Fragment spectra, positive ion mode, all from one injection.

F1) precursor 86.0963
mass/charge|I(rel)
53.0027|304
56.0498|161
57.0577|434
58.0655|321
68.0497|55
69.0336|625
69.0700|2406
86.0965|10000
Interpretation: The ion is C5H12N+. Confidence 1.00. tR 2.7 min.
Peak formulas, by exact mass: 56.0498 C3H6N+ (C2H6 lost); 58.0655 C3H8N+ (C2H4 lost); 69.0700 C5H9+ (NH3 lost); 86.0965 C5H12N+ precursor

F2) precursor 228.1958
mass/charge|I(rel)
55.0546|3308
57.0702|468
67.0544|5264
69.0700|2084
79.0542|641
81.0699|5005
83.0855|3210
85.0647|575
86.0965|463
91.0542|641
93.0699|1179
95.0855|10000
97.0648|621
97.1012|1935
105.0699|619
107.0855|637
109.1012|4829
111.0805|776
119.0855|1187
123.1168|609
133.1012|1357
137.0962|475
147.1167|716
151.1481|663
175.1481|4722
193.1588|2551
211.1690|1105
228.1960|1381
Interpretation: The ion is C13H26NO2+. Likely class: Fatty Acyls. Confidence 0.91. tR 2.7 min.
Peak formulas, by exact mass: 55.0546 C4H7+; 57.0702 C4H9+; 67.0544 C5H7+; 69.0700 C5H9+; 79.0542 C6H7+; 81.0699 C6H9+; 83.0855 C6H11+; 85.0647 C5H9O+; 86.0965 C5H12N+; 91.0542 C7H7+; 93.0699 C7H9+; 95.0855 C7H11+; 97.0648 C6H9O+; 97.1012 C7H13+; 105.0699 C8H9+; 107.0855 C8H11+; 109.1012 C8H13+; 111.0805 C7H11O+; 119.0855 C9H11+; 123.1168 C9H15+; 133.1012 C10H13+ (C3H13NO2 lost); 147.1167 C11H15+ (C2H11NO2 lost); 151.1481 C11H19+ (C2H7NO2 lost); 175.1481 C13H19+ (2 H2O + NH3 lost); 193.1588 C13H21O+ (H2O + NH3 lost); 211.1690 C13H23O2+ (NH3 lost); 228.1960 C13H26NO2+ precursor

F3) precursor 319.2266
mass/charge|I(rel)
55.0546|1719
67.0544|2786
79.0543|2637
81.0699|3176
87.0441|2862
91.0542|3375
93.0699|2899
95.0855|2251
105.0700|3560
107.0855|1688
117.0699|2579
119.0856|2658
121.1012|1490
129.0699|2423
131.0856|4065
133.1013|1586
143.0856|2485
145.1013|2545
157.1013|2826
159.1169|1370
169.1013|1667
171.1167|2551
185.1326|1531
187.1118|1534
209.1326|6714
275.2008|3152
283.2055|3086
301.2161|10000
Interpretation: The ion is C20H31O3+. Confidence 1.00. tR 2.6 min.
Peak formulas, by exact mass: 55.0546 C4H7+; 67.0544 C5H7+; 79.0543 C6H7+; 81.0699 C6H9+; 87.0441 C4H7O2+; 91.0542 C7H7+; 93.0699 C7H9+; 95.0855 C7H11+; 105.0700 C8H9+; 107.0855 C8H11+; 117.0699 C9H9+; 119.0856 C9H11+; 121.1012 C9H13+; 129.0699 C10H9+; 131.0856 C10H11+; 133.1013 C10H13+; 143.0856 C11H11+; 145.1013 C11H13+; 157.1013 C12H13+; 159.1169 C12H15+; 169.1013 C13H13+; 171.1167 C13H15+; 185.1326 C14H17+; 187.1118 C13H15O+; 275.2008 C18H27O2+ (C2H4O lost); 283.2055 C20H27O+ (2 H2O lost); 301.2161 C20H29O2+ (H2O lost)

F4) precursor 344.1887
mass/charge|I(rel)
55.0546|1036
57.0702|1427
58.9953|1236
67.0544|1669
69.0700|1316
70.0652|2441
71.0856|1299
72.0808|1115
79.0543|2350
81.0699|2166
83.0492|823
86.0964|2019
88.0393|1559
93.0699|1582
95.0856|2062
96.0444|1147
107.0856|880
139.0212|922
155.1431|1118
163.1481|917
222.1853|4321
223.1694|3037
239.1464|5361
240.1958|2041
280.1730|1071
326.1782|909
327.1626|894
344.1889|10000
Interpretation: C17H30NO4S+; most likely C17H29NO4S as [M+H]+. No structure assigned. Confidence 0.75. tR 2.6 min.
Peak formulas, by exact mass: 55.0546 C4H7+; 57.0702 C4H9+; 58.9953 C2H3S+; 67.0544 C5H7+; 69.0700 C5H9+; 70.0652 C4H8N+; 71.0856 C5H11+; 72.0808 C4H10N+; 79.0543 C6H7+; 81.0699 C6H9+; 83.0492 C5H7O+; 86.0964 C5H12N+; 88.0393 C3H6NO2+; 93.0699 C7H9+; 95.0856 C7H11+; 96.0444 C5H6NO+; 107.0856 C8H11+; 139.0212 C7H7OS+; 155.1431 C10H19O+; 163.1481 C12H19+; 222.1853 C14H24NO+; 223.1694 C14H23O2+; 239.1464 C14H23OS+; 240.1958 C14H26NO2+; 280.1730 C16H26NOS+ (CH2O2 + H2O lost); 326.1782 C17H28NO3S+ (H2O lost); 327.1626 C17H27O4S+ (NH3 lost); 344.1889 C17H30NO4S+ precursor

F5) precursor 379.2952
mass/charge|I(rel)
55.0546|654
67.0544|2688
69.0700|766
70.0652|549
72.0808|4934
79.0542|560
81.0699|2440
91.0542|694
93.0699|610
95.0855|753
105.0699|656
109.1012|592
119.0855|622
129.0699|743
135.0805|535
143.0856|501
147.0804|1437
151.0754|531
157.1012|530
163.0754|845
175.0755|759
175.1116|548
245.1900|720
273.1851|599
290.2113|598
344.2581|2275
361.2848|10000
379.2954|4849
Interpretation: C22H39N2O3+; most likely C22H38N2O3 as [M+H]+. No structure assigned. Confidence 0.74. tR 2.6 min.
Peak formulas, by exact mass: 55.0546 C4H7+; 67.0544 C5H7+; 69.0700 C5H9+; 70.0652 C4H8N+; 72.0808 C4H10N+; 79.0542 C6H7+; 81.0699 C6H9+; 91.0542 C7H7+; 93.0699 C7H9+; 95.0855 C7H11+; 105.0699 C8H9+; 109.1012 C8H13+; 119.0855 C9H11+; 129.0699 C10H9+; 135.0805 C9H11O+; 143.0856 C11H11+; 147.0804 C10H11O+; 151.0754 C9H11O2+; 157.1012 C12H13+; 163.0754 C10H11O2+; 175.0755 C11H11O2+; 175.1116 C12H15O+; 245.1900 C17H25O+; 290.2113 C18H28NO2+ (C4H11NO lost); 344.2581 C22H34NO2+ (H2O + NH3 lost); 361.2848 C22H37N2O2+ (H2O lost); 379.2954 C22H39N2O3+ precursor

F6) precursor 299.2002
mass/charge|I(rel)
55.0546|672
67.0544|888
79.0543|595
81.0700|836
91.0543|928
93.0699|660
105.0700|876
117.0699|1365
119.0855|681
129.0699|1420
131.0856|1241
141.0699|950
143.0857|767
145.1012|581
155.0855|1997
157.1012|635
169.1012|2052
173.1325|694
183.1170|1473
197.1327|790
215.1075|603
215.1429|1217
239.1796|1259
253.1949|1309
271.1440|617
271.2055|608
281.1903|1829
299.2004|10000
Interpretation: The ion is C20H27O2+. Confidence 1.00. tR 2.5 min.
Peak formulas, by exact mass: 55.0546 C4H7+; 67.0544 C5H7+; 79.0543 C6H7+; 81.0700 C6H9+; 91.0543 C7H7+; 93.0699 C7H9+; 105.0700 C8H9+; 117.0699 C9H9+; 119.0855 C9H11+; 129.0699 C10H9+; 131.0856 C10H11+; 141.0699 C11H9+; 143.0857 C11H11+; 145.1012 C11H13+; 155.0855 C12H11+; 157.1012 C12H13+; 169.1012 C13H13+; 173.1325 C13H17+; 183.1170 C14H15+; 197.1327 C15H17+; 215.1075 C14H15O2+ (C6H12 lost); 215.1429 C15H19O+ (C5H8O lost); 239.1796 C18H23+ (C2H4O2 lost); 253.1949 C19H25+ (CH2O2 lost); 271.2055 C19H27O+ (CO lost); 281.1903 C20H25O+ (H2O lost); 299.2004 C20H27O2+ precursor

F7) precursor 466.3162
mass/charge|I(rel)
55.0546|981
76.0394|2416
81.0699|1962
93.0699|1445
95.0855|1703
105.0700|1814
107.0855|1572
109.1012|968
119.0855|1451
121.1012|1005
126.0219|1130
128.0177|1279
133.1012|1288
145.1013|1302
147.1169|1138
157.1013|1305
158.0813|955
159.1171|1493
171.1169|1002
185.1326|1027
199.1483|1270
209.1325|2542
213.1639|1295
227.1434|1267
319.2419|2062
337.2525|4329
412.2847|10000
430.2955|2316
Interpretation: [M+H]+ of glycocholic acid (C26H43NO6); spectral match. C1C(O)CCC2(C)C1CC(O)C1C2CC(O)C2(C)C(C(C)CCC(=O)NCC(=O)O)CCC12. tR 2.6 min.
Peak formulas, by exact mass: 55.0546 C4H7+; 76.0394 C2H6NO2+; 81.0699 C6H9+; 93.0699 C7H9+; 95.0855 C7H11+; 105.0700 C8H9+; 107.0855 C8H11+; 109.1012 C8H13+; 119.0855 C9H11+; 121.1012 C9H13+; 133.1012 C10H13+; 145.1013 C11H13+; 147.1169 C11H15+; 157.1013 C12H13+; 158.0813 C7H12NO3+; 159.1171 C12H15+; 171.1169 C13H15+; 185.1326 C14H17+; 199.1483 C15H19+; 209.1325 C16H17+; 213.1639 C16H21+; 227.1434 C16H19O+; 319.2419 C24H31+; 337.2525 C24H33O+; 412.2847 C26H38NO3+ (3 H2O lost); 430.2955 C26H40NO4+ (2 H2O lost)

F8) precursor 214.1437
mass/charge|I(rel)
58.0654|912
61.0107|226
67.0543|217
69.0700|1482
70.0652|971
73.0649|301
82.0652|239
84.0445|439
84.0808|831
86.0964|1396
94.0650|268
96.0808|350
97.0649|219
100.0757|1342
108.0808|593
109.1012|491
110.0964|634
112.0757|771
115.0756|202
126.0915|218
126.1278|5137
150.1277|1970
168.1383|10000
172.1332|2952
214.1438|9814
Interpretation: C11H20NO3+; most likely C11H19NO3 as [M+H]+. No structure assigned. Confidence 0.96. tR 2.6 min.
Candidates for C11H19NO3 [M+H]+, with the chance of each: 4-methyl-2-[[(Z)-4-oxopent-2-en-2-yl]amino]pentanoic acid, CC(=O)C=C(C)NC(CC(C)C)C(=O)O: 0.30; CCC(C)C(NC(C)=CC(C)=O)C(=O)O (in silico): 0.03; not listed: 0.67
Peak formulas, by exact mass: 58.0654 C3H8N+; 69.0700 C5H9+; 70.0652 C4H8N+; 84.0445 C4H6NO+; 84.0808 C5H10N+; 86.0964 C5H12N+; 100.0757 C5H10NO+; 108.0808 C7H10N+; 109.1012 C8H13+; 110.0964 C7H12N+; 112.0757 C6H10NO+; 126.1278 C8H16N+ (C3H4O3 lost); 150.1277 C10H16N+ (CH2O2 + H2O lost); 168.1383 C10H18NO+ (CH2O2 lost); 172.1332 C9H18NO2+ (C2H2O lost); 214.1438 C11H20NO3+ precursor

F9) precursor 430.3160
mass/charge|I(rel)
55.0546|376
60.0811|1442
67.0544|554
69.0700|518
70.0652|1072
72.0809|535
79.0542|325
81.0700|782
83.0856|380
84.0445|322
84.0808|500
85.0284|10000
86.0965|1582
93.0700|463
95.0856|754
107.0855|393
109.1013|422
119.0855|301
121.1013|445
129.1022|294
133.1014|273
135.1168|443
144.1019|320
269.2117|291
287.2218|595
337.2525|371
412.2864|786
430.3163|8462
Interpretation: Lipid: CAR 16:1;O2 (C23H43NO6, [M+H]+). Only the carbons, unsaturation and extra oxygens of the chain are known. tR 2.7 min.
Peak formulas, by exact mass: 60.0811 C3H10N+; 67.0544 C5H7+; 69.0700 C5H9+; 70.0652 C4H8N+; 72.0809 C4H10N+; 81.0700 C6H9+; 84.0808 C5H10N+; 85.0284 C4H5O2+; 86.0965 C5H12N+; 93.0700 C7H9+; 95.0856 C7H11+; 109.1013 C8H13+; 121.1013 C9H13+; 135.1168 C10H15+; 287.2218 C16H31O4+; 430.3163 C23H44NO6+ precursor

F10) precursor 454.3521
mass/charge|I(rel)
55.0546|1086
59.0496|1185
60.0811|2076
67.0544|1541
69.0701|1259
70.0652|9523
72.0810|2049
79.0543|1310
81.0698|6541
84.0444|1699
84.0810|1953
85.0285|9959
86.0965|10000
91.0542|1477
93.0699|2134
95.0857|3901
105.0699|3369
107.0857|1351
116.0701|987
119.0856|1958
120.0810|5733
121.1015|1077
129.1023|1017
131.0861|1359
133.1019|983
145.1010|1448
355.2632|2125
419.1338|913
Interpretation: [M+H]+ of CAR 19:2;O, C26H47NO5 (rule-based lipid annotation). The places of the oxygens and of any double bond are not determined. tR 2.7 min.
Peak formulas, by exact mass: 55.0546 C4H7+; 59.0496 C3H7O+; 60.0811 C3H10N+; 67.0544 C5H7+; 69.0701 C5H9+; 70.0652 C4H8N+; 72.0810 C4H10N+; 79.0543 C6H7+; 81.0698 C6H9+; 84.0444 C4H6NO+; 84.0810 C5H10N+; 85.0285 C4H5O2+; 86.0965 C5H12N+; 91.0542 C7H7+; 93.0699 C7H9+; 95.0857 C7H11+; 105.0699 C8H9+; 107.0857 C8H11+; 116.0701 C5H10NO2+; 119.0856 C9H11+; 120.0810 C8H10N+; 121.1015 C9H13+; 131.0861 C10H11+; 133.1019 C10H13+; 145.1010 C11H13+; 355.2632 C24H35O2+ (C2H13NO3 lost)

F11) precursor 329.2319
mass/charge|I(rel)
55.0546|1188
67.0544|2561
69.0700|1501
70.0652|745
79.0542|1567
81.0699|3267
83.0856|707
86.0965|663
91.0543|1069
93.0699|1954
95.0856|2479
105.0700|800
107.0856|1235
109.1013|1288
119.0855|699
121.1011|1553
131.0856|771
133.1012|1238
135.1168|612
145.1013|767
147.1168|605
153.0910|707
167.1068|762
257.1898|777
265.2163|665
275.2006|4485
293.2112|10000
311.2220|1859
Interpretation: The ion is C18H33O5+. Confidence 1.00. tR 2.6 min.
Peak formulas, by exact mass: 55.0546 C4H7+; 67.0544 C5H7+; 69.0700 C5H9+; 79.0542 C6H7+; 81.0699 C6H9+; 83.0856 C6H11+; 91.0543 C7H7+; 93.0699 C7H9+; 95.0856 C7H11+; 105.0700 C8H9+; 107.0856 C8H11+; 109.1013 C8H13+; 119.0855 C9H11+; 121.1011 C9H13+; 131.0856 C10H11+; 133.1012 C10H13+; 135.1168 C10H15+; 145.1013 C11H13+; 147.1168 C11H15+; 153.0910 C9H13O2+; 167.1068 C10H15O2+; 257.1898 C18H25O+ (H8O4 lost); 265.2163 C17H29O2+ (CH2O2 + H2O lost); 275.2006 C18H27O2+ (3 H2O lost); 293.2112 C18H29O3+ (2 H2O lost); 311.2220 C18H31O4+ (H2O lost)

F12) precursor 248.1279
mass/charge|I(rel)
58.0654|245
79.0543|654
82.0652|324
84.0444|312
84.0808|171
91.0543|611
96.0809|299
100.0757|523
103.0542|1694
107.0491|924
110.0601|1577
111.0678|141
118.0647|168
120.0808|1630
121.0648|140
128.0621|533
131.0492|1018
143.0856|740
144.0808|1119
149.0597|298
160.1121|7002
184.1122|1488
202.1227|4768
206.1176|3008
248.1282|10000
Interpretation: C14H18NO3+; most likely C14H17NO3 as [M+H]+. No structure assigned. Confidence 0.98. tR 2.6 min.
Candidates for C14H17NO3 [M+H]+, with the chance of each: 2-(4-oxopent-2-en-2-ylamino)-3-phenylpropanoic acid, CC(=O)C=C(C)NC(Cc1ccccc1)C(=O)O: 0.44; not listed: 0.56
Peak formulas, by exact mass: 79.0543 C6H7+; 82.0652 C5H8N+; 84.0444 C4H6NO+; 91.0543 C7H7+; 96.0809 C6H10N+; 100.0757 C5H10NO+; 103.0542 C8H7+; 107.0491 C7H7O+; 110.0601 C6H8NO+; 120.0808 C8H10N+; 131.0492 C9H7O+; 143.0856 C11H11+; 144.0808 C10H10N+; 149.0597 C9H9O2+ (C5H9NO lost); 160.1121 C11H14N+ (C3H4O3 lost); 184.1122 C13H14N+ (CH2O2 + H2O lost); 202.1227 C13H16NO+ (CH2O2 lost); 206.1176 C12H16NO2+ (C2H2O lost); 248.1282 C14H18NO3+ precursor

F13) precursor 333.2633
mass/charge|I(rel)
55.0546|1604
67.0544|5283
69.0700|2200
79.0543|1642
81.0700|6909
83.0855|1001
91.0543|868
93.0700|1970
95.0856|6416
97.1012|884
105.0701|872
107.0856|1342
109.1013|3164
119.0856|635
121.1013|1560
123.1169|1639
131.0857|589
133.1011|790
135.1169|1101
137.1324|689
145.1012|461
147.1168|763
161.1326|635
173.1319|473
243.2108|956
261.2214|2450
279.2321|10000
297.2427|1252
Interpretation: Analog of 13,14-dihydro Prostaglandin F1-alpha (CCCCCC(O)CCC1C(O)CC(O)C1CCCCCCC(=O)O); mass difference -26.0157, -C2H2. (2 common, 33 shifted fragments) Formula C18H36O5, [M+H]+. Probably C2H2 fewer; the site is not known. Treat the relationship as a lead only. tR 2.6 min.
Peak formulas, by exact mass: 55.0546 C4H7+; 67.0544 C5H7+; 69.0700 C5H9+; 79.0543 C6H7+; 81.0700 C6H9+; 83.0855 C6H11+; 91.0543 C7H7+; 93.0700 C7H9+; 95.0856 C7H11+; 97.1012 C7H13+; 105.0701 C8H9+; 107.0856 C8H11+; 109.1013 C8H13+; 119.0856 C9H11+; 121.1013 C9H13+; 123.1169 C9H15+; 131.0857 C10H11+; 133.1011 C10H13+; 135.1169 C10H15+; 137.1324 C10H17+; 145.1012 C11H13+; 147.1168 C11H15+; 161.1326 C12H17+; 173.1319 C13H17+; 243.2108 C18H27+ (H10O5 lost); 261.2214 C18H29O+ (H8O4 lost); 279.2321 C18H31O2+ (3 H2O lost); 297.2427 C18H33O3+ (2 H2O lost)

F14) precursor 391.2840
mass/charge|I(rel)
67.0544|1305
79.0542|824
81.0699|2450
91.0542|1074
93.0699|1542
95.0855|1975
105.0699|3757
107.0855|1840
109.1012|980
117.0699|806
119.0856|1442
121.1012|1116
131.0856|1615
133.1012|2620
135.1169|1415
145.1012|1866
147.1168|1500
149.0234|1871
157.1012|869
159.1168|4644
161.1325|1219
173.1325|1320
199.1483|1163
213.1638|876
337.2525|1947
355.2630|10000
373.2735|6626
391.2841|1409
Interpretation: C24H39O4+; most likely C24H38O4 as [M+H]+. No structure assigned. Likely class: Steroids and steroid derivatives. Confidence 0.80. tR 2.6 min.
Candidates for C24H38O4 [M+H]+, with the chance of each: CC(CCC(=O)O)C1CCC2C3CC(=O)C4CC(O)CCC4(C)C3CCC12C: 0.09; 3beta,7beta-Dihydroxychol-5-en-24-oic Acid, CC(CCC(=O)O)C1CCC2C3C(O)C=C4CC(O)CCC4(C)C3CCC12C: 0.05; not listed: 0.86
Peak formulas, by exact mass: 67.0544 C5H7+; 79.0542 C6H7+; 81.0699 C6H9+; 91.0542 C7H7+; 93.0699 C7H9+; 95.0855 C7H11+; 105.0699 C8H9+; 107.0855 C8H11+; 109.1012 C8H13+; 117.0699 C9H9+; 119.0856 C9H11+; 121.1012 C9H13+; 131.0856 C10H11+; 133.1012 C10H13+; 135.1169 C10H15+; 145.1012 C11H13+; 147.1168 C11H15+; 149.0234 C8H5O3+; 157.1012 C12H13+; 159.1168 C12H15+; 161.1325 C12H17+; 173.1325 C13H17+; 199.1483 C15H19+; 213.1638 C16H21+; 337.2525 C24H33O+ (3 H2O lost); 355.2630 C24H35O2+ (2 H2O lost); 373.2735 C24H37O3+ (H2O lost); 391.2841 C24H39O4+ precursor

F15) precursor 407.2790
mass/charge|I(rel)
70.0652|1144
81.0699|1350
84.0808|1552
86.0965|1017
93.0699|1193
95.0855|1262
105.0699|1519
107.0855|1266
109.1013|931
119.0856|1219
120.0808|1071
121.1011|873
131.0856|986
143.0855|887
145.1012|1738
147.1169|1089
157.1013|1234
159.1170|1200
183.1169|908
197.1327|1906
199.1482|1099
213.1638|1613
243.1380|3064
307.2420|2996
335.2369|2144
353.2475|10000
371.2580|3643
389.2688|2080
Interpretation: Putatively 3-alpha-7-beta-12-keto (C24H38O5, [M+H]+): CC(CCC(=O)O)C1CCC2C3C(O)CC4CC(O)CCC4(C)C3CC(=O)C12C. tR 2.6 min.
Peak formulas, by exact mass: 81.0699 C6H9+; 93.0699 C7H9+; 95.0855 C7H11+; 105.0699 C8H9+; 107.0855 C8H11+; 109.1013 C8H13+; 119.0856 C9H11+; 121.1011 C9H13+; 131.0856 C10H11+; 143.0855 C11H11+; 145.1012 C11H13+; 147.1169 C11H15+; 157.1013 C12H13+; 159.1170 C12H15+; 183.1169 C14H15+; 197.1327 C15H17+; 199.1482 C15H19+; 213.1638 C16H21+; 307.2420 C23H31+; 335.2369 C24H31O+ (H8O4 lost); 353.2475 C24H33O2+ (3 H2O lost); 371.2580 C24H35O3+ (2 H2O lost); 389.2688 C24H37O4+ (H2O lost)

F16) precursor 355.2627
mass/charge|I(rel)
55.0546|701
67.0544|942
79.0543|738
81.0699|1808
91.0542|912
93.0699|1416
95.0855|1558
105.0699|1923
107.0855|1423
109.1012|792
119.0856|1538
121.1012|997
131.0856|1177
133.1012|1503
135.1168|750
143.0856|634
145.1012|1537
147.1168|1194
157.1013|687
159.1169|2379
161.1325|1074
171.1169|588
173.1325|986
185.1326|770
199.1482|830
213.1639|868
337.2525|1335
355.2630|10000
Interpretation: The ion is C24H35O2+. Possibly formed in the source. Confidence 1.00. tR 2.6 min.
Peak formulas, by exact mass: 55.0546 C4H7+; 67.0544 C5H7+; 79.0543 C6H7+; 81.0699 C6H9+; 91.0542 C7H7+; 93.0699 C7H9+; 95.0855 C7H11+; 105.0699 C8H9+; 107.0855 C8H11+; 109.1012 C8H13+; 119.0856 C9H11+; 121.1012 C9H13+; 131.0856 C10H11+; 133.1012 C10H13+; 135.1168 C10H15+; 143.0856 C11H11+; 145.1012 C11H13+; 147.1168 C11H15+; 157.1013 C12H13+; 159.1169 C12H15+; 161.1325 C12H17+; 171.1169 C13H15+; 173.1325 C13H17+; 185.1326 C14H17+; 199.1482 C15H19+; 213.1639 C16H21+; 337.2525 C24H33O+ (H2O lost); 355.2630 C24H35O2+ precursor

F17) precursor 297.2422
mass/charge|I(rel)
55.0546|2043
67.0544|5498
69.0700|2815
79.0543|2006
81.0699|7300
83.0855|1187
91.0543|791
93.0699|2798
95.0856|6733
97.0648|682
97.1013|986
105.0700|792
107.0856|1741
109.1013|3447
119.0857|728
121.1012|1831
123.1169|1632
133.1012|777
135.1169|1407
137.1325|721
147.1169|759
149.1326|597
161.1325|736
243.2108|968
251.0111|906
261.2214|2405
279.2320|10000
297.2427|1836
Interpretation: The ion is C18H33O3+. Confidence 1.00. tR 2.6 min.
Peak formulas, by exact mass: 55.0546 C4H7+; 67.0544 C5H7+; 69.0700 C5H9+; 79.0543 C6H7+; 81.0699 C6H9+; 83.0855 C6H11+; 91.0543 C7H7+; 93.0699 C7H9+; 95.0856 C7H11+; 97.0648 C6H9O+; 97.1013 C7H13+; 105.0700 C8H9+; 107.0856 C8H11+; 109.1013 C8H13+; 119.0857 C9H11+; 121.1012 C9H13+; 123.1169 C9H15+; 133.1012 C10H13+; 135.1169 C10H15+; 137.1325 C10H17+; 147.1169 C11H15+; 149.1326 C11H17+; 161.1325 C12H17+; 243.2108 C18H27+ (3 H2O lost); 261.2214 C18H29O+ (2 H2O lost); 279.2320 C18H31O2+ (H2O lost); 297.2427 C18H33O3+ precursor

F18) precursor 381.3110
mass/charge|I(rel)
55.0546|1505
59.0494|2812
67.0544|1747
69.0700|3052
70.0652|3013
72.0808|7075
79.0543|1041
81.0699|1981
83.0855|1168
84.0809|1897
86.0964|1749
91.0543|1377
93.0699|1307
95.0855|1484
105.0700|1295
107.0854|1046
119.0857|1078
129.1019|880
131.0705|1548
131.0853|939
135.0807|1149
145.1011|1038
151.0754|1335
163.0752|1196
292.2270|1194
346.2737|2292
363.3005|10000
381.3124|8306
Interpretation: C22H41N2O3+; most likely C22H40N2O3 as [M+H]+. No structure assigned. Confidence 0.74. tR 2.7 min.
Peak formulas, by exact mass: 55.0546 C4H7+; 59.0494 C3H7O+; 67.0544 C5H7+; 69.0700 C5H9+; 70.0652 C4H8N+; 72.0808 C4H10N+; 79.0543 C6H7+; 81.0699 C6H9+; 83.0855 C6H11+; 84.0809 C5H10N+; 86.0964 C5H12N+; 91.0543 C7H7+; 93.0699 C7H9+; 95.0855 C7H11+; 105.0700 C8H9+; 107.0854 C8H11+; 119.0857 C9H11+; 129.1019 C6H13N2O+; 131.0705 C6H11O3+; 131.0853 C10H11+; 135.0807 C9H11O+; 145.1011 C11H13+; 151.0754 C9H11O2+; 163.0752 C10H11O2+; 292.2270 C18H30NO2+ (C4H11NO lost); 346.2737 C22H36NO2+ (H2O + NH3 lost); 363.3005 C22H39N2O2+ (H2O lost); 381.3124 C22H41N2O3+ precursor

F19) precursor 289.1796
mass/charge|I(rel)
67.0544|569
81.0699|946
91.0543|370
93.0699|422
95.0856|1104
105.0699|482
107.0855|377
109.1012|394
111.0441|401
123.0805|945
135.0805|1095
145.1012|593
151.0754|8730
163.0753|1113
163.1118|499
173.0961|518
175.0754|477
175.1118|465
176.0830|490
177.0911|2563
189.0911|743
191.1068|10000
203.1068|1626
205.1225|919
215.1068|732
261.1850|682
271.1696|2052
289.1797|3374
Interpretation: The ion is C18H25O3+. Confidence 0.99. tR 2.6 min.
Peak formulas, by exact mass: 67.0544 C5H7+; 81.0699 C6H9+; 93.0699 C7H9+; 95.0856 C7H11+; 105.0699 C8H9+; 111.0441 C6H7O2+; 123.0805 C8H11O+; 135.0805 C9H11O+; 145.1012 C11H13+; 151.0754 C9H11O2+; 163.0753 C10H11O2+; 163.1118 C11H15O+; 173.0961 C12H13O+; 175.0754 C11H11O2+; 175.1118 C12H15O+; 177.0911 C11H13O2+; 189.0911 C12H13O2+; 191.1068 C12H15O2+ (C6H10O lost); 203.1068 C13H15O2+ (C5H10O lost); 205.1225 C13H17O2+ (C5H8O lost); 215.1068 C14H15O2+ (C4H10O lost); 261.1850 C17H25O2+ (CO lost); 271.1696 C18H23O2+ (H2O lost); 289.1797 C18H25O3+ precursor

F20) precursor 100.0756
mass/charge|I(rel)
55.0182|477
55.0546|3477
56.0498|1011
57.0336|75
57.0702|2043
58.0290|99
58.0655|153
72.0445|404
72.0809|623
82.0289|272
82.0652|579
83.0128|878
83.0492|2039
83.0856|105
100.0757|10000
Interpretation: The ion is C5H10NO+. Confidence 1.00. tR 2.7 min.
Peak formulas, by exact mass: 55.0182 C3H3O+ (C2H7N lost); 55.0546 C4H7+ (CH3NO lost); 56.0498 C3H6N+ (C2H4O lost); 57.0702 C4H9+ (HNCO lost); 58.0655 C3H8N+ (C2H2O lost); 72.0445 C3H6NO+ (C2H4 lost); 72.0809 C4H10N+ (CO lost); 82.0652 C5H8N+ (H2O lost); 83.0492 C5H7O+ (NH3 lost); 100.0757 C5H10NO+ precursor

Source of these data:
Sample origin: Mus musculus
MS platform: Q Exactive
Distance from anus: 25 cm
Setting: jejunum
Treatment: Trypanosoma cruzi infection
Material: small intestine tissue
Method: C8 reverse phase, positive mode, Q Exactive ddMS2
Time: 89 days post infection
Health: Chagas disease
Study: Mice GIMap Small-Intestine Positive
Accession: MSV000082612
